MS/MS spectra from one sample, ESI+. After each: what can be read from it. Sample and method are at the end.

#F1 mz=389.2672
m=389.268 h=100 C24H37O4+ precursor, m=371.257 h=56 C24H35O3+ (H2O lost), m=353.246 h=55 C24H33O2+ (2 H2O lost), m=354.246 h=18, m=355.264 h=17, m=373.271 h=15, m=335.236 h=13 C24H31O+ (3 H2O lost), m=159.116 h=13 C12H15+, m=177.127 h=12 C12H17O+, m=372.263 h=11, m=356.263 h=11, m=343.262 h=10 C23H35O2+ (CH2O2 lost), m=121.100 h=10 C9H13+, m=157.101 h=8 C12H13+, m=173.131 h=8 C13H17+, m=235.170 h=8 C15H23O2+, m=387.272 h=8, m=131.087 h=8 C10H11+, m=336.245 h=8, m=325.252 h=7 C23H33O+ (CH2O2 + H2O lost), m=147.114 h=7, m=185.132 h=7 C14H17+, m=169.102 h=6 C13H13+, m=215.143 h=6 C15H19O+, m=133.100 h=6 C10H13+, m=134.106 h=6, m=149.132 h=6 C11H17+, m=135.116 h=5 C10H15+
Assignment: Composition C24H37O4+; not identified further. Class: Steroids and steroid derivatives. May be an in-source fragment. Observed at 5.7 min.

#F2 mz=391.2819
m=373.272 h=100 C24H37O3+ (H2O lost), m=355.262 h=81 C24H35O2+ (2 H2O lost), m=389.268 h=34, m=371.257 h=32, m=374.277 h=23, m=353.244 h=22, m=161.132 h=19 C12H17+, m=356.266 h=17, m=391.282 h=15 C24H39O4+ precursor, m=147.115 h=10, m=231.177 h=9, m=119.087 h=8, m=145.101 h=8 C11H13+, m=157.098 h=8, m=213.162 h=8 C16H21+, m=159.113 h=8, m=372.266 h=8, m=185.128 h=7, m=201.162 h=7 C15H21+, m=177.128 h=7 C12H17O+, m=207.137 h=6 C13H19O2+, m=245.149 h=6, m=195.138 h=6 C12H19O2+, m=211.149 h=6 C16H19+, m=199.146 h=6 C15H19+, m=173.131 h=6 C13H17+, m=335.239 h=6, m=371.213 h=5
Assignment: Composition C24H39O4+; not identified further. Class: Steroids and steroid derivatives. Observed at 5.7 min.

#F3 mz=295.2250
m=295.225 h=100 C18H31O3+ precursor, m=277.217 h=60 C18H29O2+ (H2O lost), m=135.117 h=20 C10H15+, m=125.094 h=10, m=259.204 h=10 C18H27O+ (2 H2O lost), m=99.081 h=9 C6H11O+, m=277.176 h=8, m=278.216 h=8, m=147.113 h=8, m=81.069 h=7 C6H9+, m=161.131 h=6 C12H17+, m=121.100 h=6 C9H13+, m=136.122 h=6, m=164.114 h=5, m=95.087 h=5, m=235.163 h=5, m=120.090 h=5, m=165.129 h=5, m=209.153 h=5 C13H21O2+ (C5H10O lost), m=220.154 h=4, m=97.064 h=4 C6H9O+, m=151.107 h=4, m=153.093 h=4, m=173.133 h=4, m=176.151 h=4, m=113.099 h=4, m=195.139 h=4, m=189.161 h=4
Assignment: Composition C18H31O3+; not identified further. Observed at 6.0 min.

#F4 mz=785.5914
m=357.277 h=100 C24H37O2+, m=358.282 h=30, m=375.288 h=13 C24H39O3+, m=391.284 h=11 C24H39O4+, m=373.273 h=7 C24H37O3+, m=135.116 h=7 C10H15+, m=215.177 h=6 C16H23+, m=221.151 h=6 C14H21O2+, m=81.070 h=5 C6H9+, m=161.131 h=5 C12H17+, m=392.279 h=4, m=201.163 h=3, m=261.182 h=3, m=358.240 h=3, m=339.267 h=3, m=121.103 h=3, m=195.137 h=3, m=243.208 h=3, m=275.198 h=3, m=376.289 h=3, m=355.258 h=2, m=175.146 h=2, m=207.143 h=2, m=359.288 h=2
Assignment: Composition C48H81O8+; not identified further. Class: Steroids and steroid derivatives. Observed at 6.0 min.
Candidates for C24H40O4 [2M+H]+, with the chance of each: ChenoDeoxyCholic acid, CC(CCC(=O)O)C1CCC2C3C(O)CC4CC(O)CCC4(C)C3CCC12C (30%); Hyodeoxycholic acid, CC(CCC(=O)O)C1CCC2C3CC(O)C4CC(O)CCC4(C)C3CCC12C (6%); none of these (64%)

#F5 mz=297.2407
m=279.230 h=100 C18H31O2+ (H2O lost), m=297.240 h=69 C18H33O3+ precursor, m=95.087 h=19, m=280.233 h=19, m=109.100 h=18 C8H13+, m=81.070 h=16 C6H9+, m=261.218 h=15, m=123.116 h=15 C9H15+, m=137.133 h=11 C10H17+, m=179.141 h=9 C12H19O+, m=147.117 h=8 C11H15+, m=151.147 h=7 C11H19+, m=97.064 h=6 C6H9O+, m=243.210 h=6 C18H27+ (3 H2O lost), m=161.130 h=5, m=135.118 h=5 C10H15+, m=131.086 h=5 C10H11+, m=167.139 h=5, m=83.086 h=4 C6H11+, m=145.100 h=4 C11H13+, m=97.103 h=4, m=223.173 h=4, m=125.098 h=4, m=209.152 h=4, m=109.062 h=3, m=111.119 h=3, m=181.121 h=3, m=195.132 h=3
Assignment: Composition C18H33O3+; not identified further. Observed at 6.2 min.

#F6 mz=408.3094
m=391.286 h=100 C24H39O4+ (NH3 lost), m=373.273 h=91 C24H37O3+ (H2O + NH3 lost), m=309.256 h=77 C23H33+ (CH9NO4 lost), m=337.252 h=55 C24H33O+ (H9NO3 lost), m=145.104 h=49, m=310.254 h=43 C22H32N+ (C2H10O4 lost), m=406.292 h=40, m=355.266 h=40, m=149.131 h=36 C11H17+, m=133.101 h=32 C10H13+, m=175.120 h=27, m=227.148 h=26, m=358.284 h=24, m=121.103 h=22, m=319.249 h=22, m=236.129 h=21 C13H18NO3+, m=408.311 h=21 C24H42NO4+ precursor, m=339.225 h=20, m=199.150 h=20, m=338.262 h=18, m=356.266 h=18, m=385.158 h=17, m=107.081 h=17, m=125.907 h=17, m=374.272 h=17, m=179.126 h=16 C8H19O4+, m=213.164 h=16 C16H21+, m=249.207 h=15
Assignment: Composition C24H42NO4+; not identified further. Observed at 6.4 min.

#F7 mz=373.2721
m=355.261 h=100 C24H35O2+ (H2O lost), m=373.272 h=85 C24H37O3+ precursor, m=356.267 h=32, m=247.167 h=15 C16H23O2+, m=185.131 h=13 C14H17+, m=227.180 h=13 C17H23+, m=357.270 h=13, m=261.183 h=11 C17H25O2+, m=337.251 h=11 C24H33O+ (2 H2O lost), m=121.102 h=10 C9H13+, m=133.098 h=9, m=245.148 h=9, m=159.115 h=9, m=161.130 h=8, m=199.143 h=8, m=338.255 h=8, m=187.146 h=7 C14H19+, m=135.115 h=6 C10H15+, m=147.117 h=6 C11H15+, m=213.156 h=6, m=131.086 h=6 C10H11+, m=193.123 h=6 C12H17O2+, m=145.098 h=6, m=189.127 h=5 C13H17O+, m=143.085 h=5 C11H11+, m=171.118 h=5, m=371.191 h=5, m=201.150 h=5 C11H21O3+
Assignment: Composition C24H37O3+; not identified further. Class: Steroids and steroid derivatives. Observed at 6.6 min.

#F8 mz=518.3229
m=518.322 h=100 C26H49NO7P+ precursor, m=184.072 h=79 C5H15NO4P+, m=124.039 h=21 C6H6NO2+, m=449.254 h=19, m=104.107 h=16 C5H14NO+, m=413.235 h=15, m=495.265 h=15, m=431.247 h=14, m=467.268 h=11, m=450.260 h=11 C21H41NO7P+ (C5H8 lost), m=415.280 h=10, m=124.998 h=9 C2H6O4P+, m=264.270 h=9 C18H34N+, m=515.369 h=8, m=515.342 h=8, m=335.269 h=7, m=414.240 h=6, m=515.266 h=6, m=516.380 h=6, m=123.046 h=5, m=193.116 h=5, m=516.337 h=5, m=391.190 h=5, m=86.098 h=5, m=515.308 h=4, m=432.252 h=4, m=276.095 h=4, m=361.287 h=4 C20H42O3P+
Assignment: LPC 18:3, C26H48NO7P, [M+H]+; lysophosphatidylcholine by its class-specific fragments. Observed at 6.9 min.

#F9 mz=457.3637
m=457.365 h=100 C30H49O3+ precursor, m=439.354 h=41 C30H47O2+ (H2O lost), m=135.116 h=28 C10H15+, m=219.171 h=25, m=175.146 h=23 C13H19+, m=189.163 h=23 C14H21+, m=109.102 h=21 C8H13+, m=203.178 h=21 C15H23+, m=149.132 h=20 C11H17+, m=201.163 h=20 C15H21+, m=421.341 h=19, m=95.086 h=19 C7H11+, m=282.278 h=18, m=439.317 h=18, m=159.115 h=17 C12H15+, m=163.147 h=16 C12H19+, m=177.163 h=16 C13H21+, m=263.199 h=16 C17H27O2+, m=121.101 h=15 C9H13+, m=187.145 h=15, m=455.347 h=15, m=133.101 h=14 C10H13+, m=207.172 h=14 C14H23O+, m=215.178 h=14 C16H23+, m=119.085 h=13 C9H11+, m=291.231 h=11 C19H31O2+, m=227.180 h=11 C17H23+, m=145.101 h=11 C11H13+
Assignment: Ion C30H49O3+, likely [M+H]+ of C30H48O3; structure open. Observed at 7.3 min.

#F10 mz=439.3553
m=439.356 h=100 C30H47O2+ precursor, m=189.163 h=33 C14H21+, m=135.116 h=17 C10H15+, m=201.162 h=16 C15H21+, m=147.116 h=14 C11H15+, m=215.177 h=13 C16H23+, m=161.133 h=12 C12H17+, m=191.181 h=12, m=149.132 h=11 C11H17+, m=421.349 h=11, m=437.345 h=9, m=175.147 h=9 C13H19+, m=299.260 h=9, m=155.013 h=9, m=229.196 h=8 C17H25+, m=95.087 h=8, m=119.087 h=7, m=437.196 h=7, m=145.098 h=7, m=203.177 h=7, m=93.071 h=7, m=83.085 h=6 C6H11+, m=177.161 h=6, m=423.328 h=6 C29H43O2+ (CH4 lost), m=159.114 h=5, m=163.149 h=5 C12H19+, m=277.212 h=5, m=191.142 h=5 C13H19O+
Assignment: Composition C30H47O2+; not identified further. Observed at 7.4 min.

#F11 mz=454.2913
m=313.272 h=100 C19H37O3+, m=439.357 h=33, m=421.346 h=21, m=135.116 h=16 C10H15+, m=263.199 h=15, m=149.132 h=14 C11H17+, m=203.179 h=14 C15H23+, m=95.085 h=14 C7H11+, m=219.173 h=11 C15H23O+, m=282.279 h=11 C18H36NO+, m=314.273 h=10, m=121.101 h=9 C9H13+, m=175.146 h=9 C13H19+, m=193.157 h=9 C13H21O+, m=189.163 h=9 C14H21+, m=161.130 h=9 C12H17+, m=207.171 h=8, m=191.177 h=8 C14H23+, m=133.100 h=7 C10H13+, m=163.146 h=7, m=195.173 h=7 C13H23O+, m=245.187 h=7 C17H25O+, m=201.161 h=7, m=454.289 h=6 C21H45NO7P+ precursor, m=109.100 h=6 C8H13+, m=177.162 h=6 C13H21+, m=187.148 h=6 C14H19+, m=147.116 h=6 C11H15+
Assignment: Fragments are those of a lysophosphatidylethanolamine. Mass fits LPE 16:0, C21H44NO7P, as [M+H]+. Branching and the place of the chain on the backbone are not determined. Observed at 7.4 min.

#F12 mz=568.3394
m=568.335 h=100 C30H51NO7P+ precursor, m=184.071 h=68 C5H15NO4P+, m=104.107 h=21 C5H14NO+, m=566.324 h=9, m=185.076 h=9, m=313.273 h=7 C19H37O3+, m=161.133 h=6 C12H17+, m=124.995 h=6, m=315.246 h=6, m=565.386 h=6, m=566.432 h=5, m=269.052 h=5, m=250.185 h=4, m=553.226 h=4, m=147.117 h=4 C11H15+, m=528.802 h=4, m=566.407 h=4, m=521.346 h=4, m=235.065 h=4, m=535.347 h=4, m=549.370 h=4, m=283.981 h=4, m=291.131 h=4, m=516.297 h=4, m=352.191 h=3, m=427.767 h=3, m=133.068 h=3, m=166.061 h=3
Assignment: Fragments are those of a lysophosphatidylcholine. Mass fits LPC 22:6, C30H50NO7P, as [M+H]+. The chain is known only by its carbons and double bonds. Observed at 7.4 min.

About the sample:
Species: Mus musculus
Instrument: maXis
Run details: extract: ethanol-water (9:1); material: feces; time: 2 months; method: reverse phase C18, ESI positive, maXis Impact HD; treatment: normal chow diet; antibiotics: none; strain: C57Bl/6
Project: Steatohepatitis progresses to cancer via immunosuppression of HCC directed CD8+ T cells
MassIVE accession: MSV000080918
